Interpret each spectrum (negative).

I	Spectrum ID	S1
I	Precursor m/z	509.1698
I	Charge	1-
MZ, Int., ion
509.1695, 1000, precursor
287.2228, 83, 
285.0395, 12, 
225.0074, 144, C6H9O7S-
206.9969, 26, C6H7O6S-
183.1387, 11, 
164.9863, 94, C4H5O5S-
152.9861, 52, C3H5O5S-
148.9916, 51, C4H5O4S-
136.9916, 14, 
134.9757, 35, C3H3O4S-
125.0241, 27, C6H5O3-
122.9761, 24, C2H3O4S-
113.0246, 11, 
106.9810, 23, C2H3O3S-
101.0242, 34, C4H5O3-
97.0294, 14, 
94.9809, 135, CH3O3S-
87.0088, 23, C3H3O3-
85.0296, 33, C4H5O2-
80.9652, 528, HO3S-
79.9573, 77, 
78.9859, 46, CH3O2S-
73.0294, 12, 
71.0138, 71, C3H3O2-
63.9624, 11, 
61.9883, 259, 
59.0138, 69, C2H3O2-
//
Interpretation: Composition C21H33O12S-; not identified further. Estimated probability 0.94. Energy setting: 27.5.

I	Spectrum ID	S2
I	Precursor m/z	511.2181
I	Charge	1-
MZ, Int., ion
511.2183, 1000, precursor
448.0977, 63, 
371.1721, 66, C18H27O8-
301.0927, 314, C13H17O8-
293.1393, 253, C16H21O5-
286.0437, 50, 
275.1289, 53, C16H19O4-
251.1289, 72, C14H19O4-
227.1288, 213, C12H19O4-
209.1187, 63, C12H17O3-
183.1389, 355, C11H19O2-
165.1284, 574, C11H17O-
161.0457, 97, C6H9O5-
139.0401, 604, C7H7O3-
138.0322, 342, C7H6O3-•
125.0248, 107, C6H5O3-
124.0166, 947, C6H4O3-•
123.0088, 948, 
113.0243, 85, C5H5O3-
111.0819, 71, C7H11O-
101.0244, 81, C4H5O3-
95.0138, 49, C5H3O2-
85.0294, 52, C4H5O2-
73.0294, 60, C3H5O2-
71.0138, 122, C3H3O2-
61.9883, 181, 
59.0138, 297, C2H3O2-
57.0344, 46, C3H5O-
//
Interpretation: Composition C25H35O11-; not identified further. Estimated probability 0.95. Energy setting: 27.5.

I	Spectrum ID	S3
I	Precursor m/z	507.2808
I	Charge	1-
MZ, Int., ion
507.2838, 783, precursor
489.2671, 25, 
465.2699, 22, 
448.2651, 14, 
447.2595, 262, C22H39O9- (loss of C2H4O2)
405.2509, 16, 
389.2540, 29, 
285.2065, 18, 
175.0250, 17, 
161.0455, 22, C6H9O5-
159.0303, 14, C6H7O5-
125.0245, 16, 
113.0245, 163, C5H5O3-
101.0244, 104, C4H5O3-
99.0087, 55, C4H3O3-
95.0138, 22, 
89.0245, 25, C3H5O3-
88.9880, 51, 
87.0088, 38, 
85.0295, 178, C4H5O2-
83.0138, 32, C4H3O2-
75.0087, 108, 
73.0294, 54, C3H5O2-
72.9930, 25, 
71.0138, 193, C3H3O2-
61.9883, 29, 
59.0138, 1000, C2H3O2-
57.0345, 28, 
//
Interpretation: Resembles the [M+CH3COO]- spectrum of a known compound (CC(O)C=CC1C(C)C(OC2OC(CO)C(O)C(O)C2O)C(O)CC1(C)C, m/z 449.2392); the precursor differs by +C3H6O. That gives C22H40O9 ([M+CH3COO]-). The link is tentative. Energy setting: 27.5.

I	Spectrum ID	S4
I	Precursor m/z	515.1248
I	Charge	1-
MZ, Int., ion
341.1086, 1000, C12H21O11-
179.0560, 195, C6H11O6-
173.0931, 51, 
173.0455, 298, C7H9O5-
173.0088, 63, C6H5O6-
161.0457, 41, C6H9O5-
155.0346, 53, C7H7O4-
143.0345, 49, C6H7O4-
142.9982, 68, C5H3O5-
137.0243, 56, C7H5O3-
131.0346, 28, 
119.0349, 141, C4H7O4-
113.0247, 103, C5H5O3-
112.9883, 78, C4HO4-
111.0450, 68, C6H7O2-
101.0244, 164, C4H5O3-
99.0086, 51, C4H3O3-
96.9601, 45, 
93.0344, 137, C6H5O-
89.0244, 402, C3H5O3-
87.0086, 39, 
85.0294, 60, C4H5O2-
73.0294, 68, C3H5O2-
72.9930, 29, 
71.0138, 315, C3H3O2-
59.0138, 431, C2H3O2-
58.0298, 25, 
58.0059, 26, 
//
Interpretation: C18H27O17-; most likely C18H28O17 as [M-H]-. No structure assigned. Estimated probability 0.94. Energy setting: 27.5.

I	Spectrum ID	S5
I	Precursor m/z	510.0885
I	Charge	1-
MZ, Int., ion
466.1962, 10, 
448.0969, 12, 
447.0929, 211, 
391.2682, 14, 
286.0431, 44, 
285.0402, 1000, C15H9O6-
284.0323, 27, 
199.0404, 12, 
175.0397, 18, 
151.0036, 31, 
149.0242, 10, 
133.0293, 49, C8H5O2-
101.0243, 11, 
85.0294, 12, 
71.0136, 18, 
61.9883, 576, 
59.0138, 40, C2H3O2-
//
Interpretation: The ion is best explained as C21H20NO14-. Energy setting: 27.5.

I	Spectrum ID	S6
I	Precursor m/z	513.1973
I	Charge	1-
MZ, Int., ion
513.1973, 1000, precursor
469.2078, 18, C23H33O10- (loss of CO2)
267.0720, 192, C9H15O9-
263.1289, 68, C15H19O4-
249.0613, 222, C9H13O8-
245.1182, 21, C15H17O3-
231.0505, 16, C9H11O7-
219.1388, 114, C14H19O2-
204.1154, 85, C13H16O2-•
203.1076, 25, C13H15O2-
201.1286, 53, C14H17O-
175.0246, 15, C6H7O6-
117.0193, 15, C4H5O4-
115.0038, 13, C4H3O4-
113.0244, 164, C5H5O3-
101.0244, 14, C4H5O3-
99.0087, 50, C4H3O3-
95.0139, 32, C5H3O2-
89.0244, 39, C3H5O3-
87.0087, 41, C3H3O3-
85.0294, 130, C4H5O2-
75.0086, 103, C2H3O3-
73.0293, 14, C3H5O2-
72.9929, 28, C2HO3-
71.0138, 126, C3H3O2-
61.9883, 25, 
59.0137, 116, C2H3O2-
57.0344, 20, C3H5O-
//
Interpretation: Composition C24H33O12-; not identified further. Estimated probability 1.00. Energy setting: 27.5.

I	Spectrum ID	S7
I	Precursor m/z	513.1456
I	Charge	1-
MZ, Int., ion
513.1456, 1000, precursor
453.1246, 252, C17H25O14- (loss of C2H4O2)
435.1157, 66, C17H23O13- (loss of C2H6O3)
381.1025, 46, 
321.0823, 46, C12H17O10-
317.0870, 60, 
245.0670, 35, C10H13O7-
201.0403, 42, C8H9O6-
189.0400, 35, C7H9O6-
173.0456, 36, C7H9O5-
171.0775, 34, 
157.0139, 30, C6H5O5-
131.0350, 136, C5H7O4-
129.0192, 36, C5H5O4-
113.0244, 474, C5H5O3-
111.0090, 60, C5H3O3-
101.0244, 95, C4H5O3-
99.0087, 31, C4H3O3-
96.9600, 47, 
95.0139, 53, C5H3O2-
87.0088, 72, C3H3O3-
85.0295, 378, C4H5O2-
83.0138, 48, C4H3O2-
73.0295, 84, C3H5O2-
71.0138, 598, C3H3O2-
67.0189, 45, C4H3O-
59.0138, 408, C2H3O2-
57.0344, 42, C3H5O-
//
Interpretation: Composition C19H29O16-; not identified further. Estimated probability 0.96. Energy setting: 27.5.

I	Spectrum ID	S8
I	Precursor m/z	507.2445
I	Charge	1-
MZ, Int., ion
447.2241, 55, C21H35O10- (loss of C2H4O2)
405.2140, 18, 
387.2025, 38, 
345.1087, 337, 
301.1194, 35, 
283.1075, 25, 
257.1292, 49, 
241.0993, 13, 
209.0333, 17, 
193.0504, 26, 
165.0560, 16, 
165.0432, 34, 
150.0325, 13, 
134.0614, 14, 
133.0533, 42, 
132.0456, 89, 
124.0767, 12, 
119.0353, 12, 
113.0245, 57, C5H5O3-
101.0243, 31, 
99.0089, 18, 
89.0244, 33, 
87.0088, 16, 
85.0294, 56, C4H5O2-
75.0088, 33, 
73.0295, 19, 
71.0138, 55, C3H3O2-
59.0138, 1000, C2H3O2-
//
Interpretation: Composition C23H39O12-; not identified further. Estimated probability 1.00. Energy setting: 27.5.

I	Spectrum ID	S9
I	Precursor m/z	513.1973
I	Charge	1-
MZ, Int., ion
513.1972, 1000, precursor
469.2066, 14, 
267.0717, 178, C9H15O9-
263.1287, 66, C15H19O4-
249.0613, 195, C9H13O8-
245.1179, 17, C15H17O3-
219.1389, 114, C14H19O2-
204.1153, 77, C13H16O2-•
203.1078, 19, C13H15O2-
201.1284, 50, C14H17O-
151.0759, 13, C9H11O2-
125.0246, 16, C6H5O3-
117.0194, 13, C4H5O4-
113.0244, 152, C5H5O3-
103.0038, 12, C3H3O4-
99.0087, 46, C4H3O3-
95.0139, 25, C5H3O2-
89.0243, 28, C3H5O3-
87.0087, 30, C3H3O3-
85.0295, 112, C4H5O2-
83.0138, 11, C4H3O2-
75.0087, 95, C2H3O3-
73.0294, 13, C3H5O2-
72.9928, 29, C2HO3-
71.0138, 109, C3H3O2-
68.9982, 11, C3HO2-
59.0137, 85, C2H3O2-
57.0342, 15, C3H5O-
//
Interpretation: Composition C24H33O12-; not identified further. Class: Prenol lipids. Estimated probability 1.00. Energy setting: 27.5.

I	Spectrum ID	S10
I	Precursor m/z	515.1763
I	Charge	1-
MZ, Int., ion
515.1767, 997, precursor
455.1531, 39, 
453.1764, 430, C22H29O10- (loss of CH2O3)
413.1450, 548, C19H25O10-
371.1347, 245, C17H23O9-
271.0981, 35, 
253.1074, 39, 
224.1009, 36, 
223.0973, 1000, C12H15O4-
208.0739, 539, C11H12O4-•
205.0868, 34, 
193.0505, 287, C10H9O4-
190.0630, 33, 
181.0506, 600, C9H9O4-
178.0631, 33, 
166.0270, 426, C8H6O4-•
165.0556, 54, C9H9O3-
151.0400, 32, 
151.0034, 122, 
115.0402, 32, 
101.0245, 90, C4H5O3-
99.0451, 99, C5H7O2-
96.9601, 66, 
85.0294, 52, C4H5O2-
81.0346, 181, C5H5O-
61.9882, 73, 
59.0137, 171, C2H3O2-
57.0345, 388, C3H5O-
//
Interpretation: Tentative composition C23H31O13-. Estimated probability 0.59. Energy setting: 27.5.

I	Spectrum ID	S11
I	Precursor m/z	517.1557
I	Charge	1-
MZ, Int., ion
517.1555, 714, precursor
371.1185, 93, 
355.1031, 62, C16H19O9-
337.0928, 51, C16H17O8-
325.0918, 57, 
209.0662, 100, C7H13O7-
191.0560, 433, C7H11O6-
164.0433, 28, 
163.0400, 996, C9H7O3-
149.0603, 15, 
145.0295, 84, C9H5O2-
134.0373, 15, 
120.0534, 27, 
119.0502, 1000, C8H7O-
117.0346, 19, 
113.0243, 19, 
99.0451, 80, C5H7O2-
97.0293, 16, 
93.0347, 16, 
89.0242, 18, 
87.0087, 18, 
85.0295, 22, 
84.0216, 247, 
75.0087, 263, C2H3O3-
72.9927, 14, 
71.0138, 37, 
70.0114, 31, 
59.0138, 60, C2H3O2-
//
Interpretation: C22H29O14-; most likely C22H30O14 as [M-H]-. No structure assigned. Estimated probability 1.00. Energy setting: 27.5.

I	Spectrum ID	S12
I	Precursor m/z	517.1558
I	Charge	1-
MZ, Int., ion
517.1558, 897, precursor
499.1454, 65, C22H27O13- (loss of H2O)
459.1750, 12, 
459.1144, 108, C19H23O13- (loss of C3H6O)
417.1039, 94, C17H21O12-
400.0968, 12, 
399.0931, 241, C17H19O11-
285.0620, 17, 
241.0715, 10, 
163.0397, 16, 
153.0192, 34, 
152.0115, 1000, C7H4O4-•
151.0399, 11, 
127.0404, 12, 
117.0557, 143, C5H9O3-
109.0295, 123, C6H5O2-
108.0217, 478, C6H4O2-•
96.9602, 24, 
95.0139, 11, 
85.0295, 21, 
73.0294, 13, 
72.9931, 10, 
71.0138, 20, 
59.0138, 146, C2H3O2-
//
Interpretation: C22H29O14-; most likely C22H30O14 as [M-H]-. No structure assigned. Class: Organooxygen compounds. Estimated probability 0.96. Energy setting: 27.5.
Ranked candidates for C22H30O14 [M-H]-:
0.21 CC(C)(O)CC(=O)OCC1(O)COC(OC2C(Oc3ccc(O)c(C(=O)O)c3)OCC(O)C2O)C1O (in silico)
0.79 other

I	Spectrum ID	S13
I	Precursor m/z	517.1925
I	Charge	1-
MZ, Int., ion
517.1923, 1000, precursor
499.1836, 17, 
457.1724, 20, 
269.0457, 21, C15H9O5-
267.0720, 503, C9H15O9-
249.0612, 125, C9H13O8-
205.1240, 21, C13H17O2-
187.1126, 17, 
175.0247, 16, 
161.1332, 19, 
161.0970, 15, 
145.0295, 22, C9H5O2-
129.0193, 16, 
117.0194, 18, 
113.0245, 268, C5H5O3-
103.0040, 25, C3H3O4-
101.0244, 15, 
99.0088, 67, C4H3O3-
95.0140, 32, C5H3O2-
89.0245, 50, C3H5O3-
87.0088, 76, C3H3O3-
85.0295, 196, C4H5O2-
75.0087, 113, C2H3O3-
73.0294, 15, 
72.9930, 33, C2HO3-
71.0138, 183, C3H3O2-
59.0138, 247, C2H3O2-
57.0345, 39, C3H5O-
//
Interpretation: Composition C23H33O13-; not identified further. Estimated probability 0.98. Energy setting: 27.5.

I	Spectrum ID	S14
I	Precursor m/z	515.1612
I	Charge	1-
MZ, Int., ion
515.1611, 273, precursor
342.1116, 34, 
341.1086, 766, C12H21O11-
191.0560, 43, C7H11O6-
179.0558, 131, C6H11O6-
174.0774, 37, 
173.0932, 90, 
173.0454, 1000, C7H9O5-
171.0776, 34, 
161.0457, 34, 
155.0351, 138, C7H7O4-
151.0611, 61, C5H11O5-
143.0348, 69, C6H7O4-
137.0244, 168, C7H5O3-
129.0193, 48, C5H5O4-
119.0351, 110, C4H7O4-
113.0245, 171, C5H5O3-
111.0452, 216, C6H7O2-
101.0244, 124, C4H5O3-
99.0450, 66, C5H7O2-
99.0089, 95, C4H3O3-
93.0346, 503, C6H5O-
89.0245, 251, C3H5O3-
85.0294, 122, C4H5O2-
83.0502, 80, C5H7O-
73.0295, 210, C3H5O2-
71.0138, 251, C3H3O2-
59.0138, 285, C2H3O2-
//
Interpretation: Composition C19H31O16-; not identified further. Estimated probability 0.96. Energy setting: 27.5.

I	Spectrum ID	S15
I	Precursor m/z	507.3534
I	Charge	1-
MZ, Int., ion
507.3535, 1000, precursor
345.3008, 65, C20H41O4-
299.2587, 22, C18H35O3-
285.0663, 12, 
284.0633, 7, 
161.0456, 64, C6H9O5-
159.0298, 22, C6H7O5-
129.0195, 13, C5H5O4-
125.0244, 7, 
113.0245, 88, C5H5O3-
111.0088, 38, C5H3O3-
101.0244, 217, C4H5O3-
99.0089, 39, C4H3O3-
97.0294, 6, 
95.0138, 22, C5H3O2-
89.0246, 17, C3H5O3-
87.0089, 16, C3H3O3-
85.0295, 155, C4H5O2-
83.0139, 63, C4H3O2-
75.0086, 8, 
73.0294, 100, C3H5O2-
72.9931, 15, C2HO3-
71.0138, 248, C3H3O2-
69.0343, 7, 
61.9883, 106, 
59.0138, 129, C2H3O2-
57.0345, 29, C3H5O-
55.0187, 23, C3H3O-
//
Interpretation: Composition C26H51O9-; not identified further. Estimated probability 0.99. Energy setting: 27.5.

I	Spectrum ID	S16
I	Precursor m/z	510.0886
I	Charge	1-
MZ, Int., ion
448.0967, 47, 
447.0927, 1000, 
327.0508, 10, 
286.0431, 29, 
285.0401, 898, C15H9O6-
284.0324, 412, C15H8O6-•
256.0374, 21, 
199.0392, 12, 
175.0401, 12, 
151.0038, 19, 
133.0294, 25, 
61.9883, 62, 
//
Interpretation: Formula C21H21NO14 ([M-H]-), rings plus double bonds: 12. No structure assigned. Energy setting: 27.5.

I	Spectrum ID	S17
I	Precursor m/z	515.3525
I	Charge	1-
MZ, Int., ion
515.3527, 797, precursor
475.0549, 15, 
351.2328, 73, C24H31O2-
340.2362, 70, 
339.2325, 1000, C23H31O2-
283.1705, 58, C19H23O2-
282.1622, 42, 
281.1548, 16, 
279.2316, 12, 
208.1099, 43, 
177.1281, 34, 
176.1192, 11, 
175.1132, 14, 
163.1129, 329, C11H15O-
128.9290, 10, 
76.0255, 11, 
//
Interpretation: C35H47O3-; most likely C35H48O3 as [M-H]-. No structure assigned. Estimated probability 1.00. Energy setting: 27.5.

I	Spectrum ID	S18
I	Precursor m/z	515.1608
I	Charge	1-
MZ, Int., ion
515.1589, 40, precursor
341.1085, 958, C12H21O11-
323.1337, 50, 
191.0561, 46, C7H11O6-
179.0562, 163, C6H11O6-
174.0768, 79, 
173.0929, 84, 
173.0454, 1000, C7H9O5-
161.0456, 39, 
155.0351, 166, C7H7O4-
143.0350, 62, C6H7O4-
142.9984, 52, C5H3O5-
137.0245, 121, C7H5O3-
119.0347, 103, C4H7O4-
113.0243, 124, C5H5O3-
112.9878, 41, C4HO4-
111.0452, 254, C6H7O2-
101.0244, 153, C4H5O3-
99.0452, 52, C5H7O2-
99.0087, 77, C4H3O3-
93.0345, 410, C6H5O-
89.0244, 321, C3H5O3-
85.0295, 81, C4H5O2-
83.0503, 62, C5H7O-
73.0295, 154, C3H5O2-
71.0137, 265, C3H3O2-
59.0138, 344, C2H3O2-
58.0296, 42, 
//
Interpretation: Composition C19H31O16-; not identified further. Estimated probability 0.96. Energy setting: 27.5.

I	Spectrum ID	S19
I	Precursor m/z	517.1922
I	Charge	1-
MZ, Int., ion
517.1923, 1000, precursor
499.1805, 17, 
457.1687, 17, 
268.0752, 14, 
267.0720, 600, C9H15O9-
249.0615, 126, C9H13O8-
207.0511, 18, 
187.1128, 22, 
175.0244, 17, 
161.1334, 19, 
161.0970, 16, 
129.0193, 19, 
117.0193, 17, 
115.0034, 19, 
113.0245, 280, C5H5O3-
103.0037, 20, 
99.0088, 85, C4H3O3-
95.0139, 42, C5H3O2-
91.0399, 14, 
89.0244, 61, C3H5O3-
87.0087, 94, C3H3O3-
85.0295, 222, C4H5O2-
75.0087, 125, C2H3O3-
72.9930, 36, C2HO3-
71.0138, 188, C3H3O2-
68.9981, 13, 
59.0138, 236, C2H3O2-
57.0345, 35, C3H5O-
//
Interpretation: Composition C23H33O13-; not identified further. Estimated probability 0.98. Energy setting: 27.5.

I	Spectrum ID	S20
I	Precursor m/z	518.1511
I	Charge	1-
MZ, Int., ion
518.1526, 197, precursor
230.0668, 479, C9H12NO6-
212.0562, 401, C9H10NO5-
194.0459, 43, C9H8NO4-
188.0564, 198, C7H10NO5-
186.0772, 135, C8H12NO4-
182.0459, 36, 
168.0665, 261, C8H10NO3-
163.0398, 26, 
150.0560, 131, C8H8NO2-
146.0458, 65, C5H8NO4-
138.0562, 65, C7H8NO2-
126.0561, 25, 
125.0245, 115, C6H5O3-
124.0767, 61, C7H10NO-
124.0406, 62, C6H6NO2-
119.0502, 29, 
104.0354, 1000, C3H6NO3-
101.0242, 44, C4H5O3-
98.0247, 24, 
97.0296, 33, 
85.0295, 37, 
74.0247, 171, C2H4NO2-
72.0090, 87, C2H2NO2-
71.0138, 27, 
61.9882, 24, 
59.0138, 50, C2H3O2-
57.0345, 82, C3H5O-
//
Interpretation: Tentative composition C21H28NO14-. Estimated probability 0.90. Energy setting: 27.5.

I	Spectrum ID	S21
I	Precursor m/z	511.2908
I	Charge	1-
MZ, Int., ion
511.2904, 43, precursor
493.2791, 23, 
475.2699, 39, 
449.2530, 34, 
448.0973, 67, 
375.2145, 12, 
286.0437, 56, 
285.0376, 48, 
265.1444, 26, 
247.1338, 90, C15H19O3-
227.1287, 101, C12H19O4-
223.1345, 13, 
210.1216, 28, 
209.1182, 1000, C12H17O3-
191.1079, 17, 
185.1181, 20, 
171.1026, 277, C9H15O3-
165.1286, 25, 
163.1132, 47, C11H15O-
125.0973, 26, 
97.0657, 17, 
95.0503, 16, 
83.0501, 58, C5H7O-
81.0345, 19, 
80.0267, 21, 
71.0139, 10, 
61.9883, 35, 
59.0137, 25, 
//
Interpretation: C27H43O9-; most likely C27H44O9 as [M-H]-. No structure assigned. Estimated probability 0.93. Energy setting: 27.5.

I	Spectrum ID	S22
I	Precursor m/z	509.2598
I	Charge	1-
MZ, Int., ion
461.1218, 13, 
447.0947, 28, 
313.0716, 19, 
298.0492, 14, 
285.0414, 18, 
283.0242, 24, 
273.1707, 91, C14H25O5-
253.0927, 298, C9H17O8-
214.1528, 26, 
213.1495, 1000, C12H21O3-
195.1392, 113, C12H19O2-
183.1389, 116, C11H19O2-
165.0557, 26, 
161.0455, 25, 
150.0323, 27, 
137.0245, 13, 
113.0244, 38, 
101.0245, 56, C4H5O3-
99.0087, 12, 
96.9600, 63, 
89.0245, 47, C3H5O3-
88.9880, 16, 
85.0294, 30, 
75.0087, 24, 
73.0294, 12, 
71.0138, 62, C3H3O2-
61.9883, 84, 
59.0138, 223, C2H3O2-
//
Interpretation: Composition C23H41O12-; not identified further. Estimated probability 0.98. Energy setting: 27.5.

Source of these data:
Organism listed for the study: Robinia pseudoacacia
Instrument: Q Exactive
Dataset: Reference metabolome of Robinia pseudoacacia, several tissues, redundant spectra removed
